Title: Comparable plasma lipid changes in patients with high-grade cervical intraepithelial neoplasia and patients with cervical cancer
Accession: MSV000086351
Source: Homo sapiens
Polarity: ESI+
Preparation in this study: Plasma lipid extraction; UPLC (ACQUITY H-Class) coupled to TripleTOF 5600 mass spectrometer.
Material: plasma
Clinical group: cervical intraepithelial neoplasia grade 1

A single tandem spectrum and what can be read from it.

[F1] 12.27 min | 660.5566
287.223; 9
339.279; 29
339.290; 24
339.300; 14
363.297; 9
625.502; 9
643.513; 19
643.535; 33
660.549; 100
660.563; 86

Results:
F1 (660.5566): Ion formula C41H74NO5+; adduct and structure open. Likely class: Glycerolipids.
Assigned peaks: 660.563 = C41H74NO5+ (precursor) | 660.549 = C41H74NO5+ (precursor) | 643.535 = C41H71O5+ loss of NH3 | 339.290 = C21H39O3+ | 287.223 = C16H31O4+
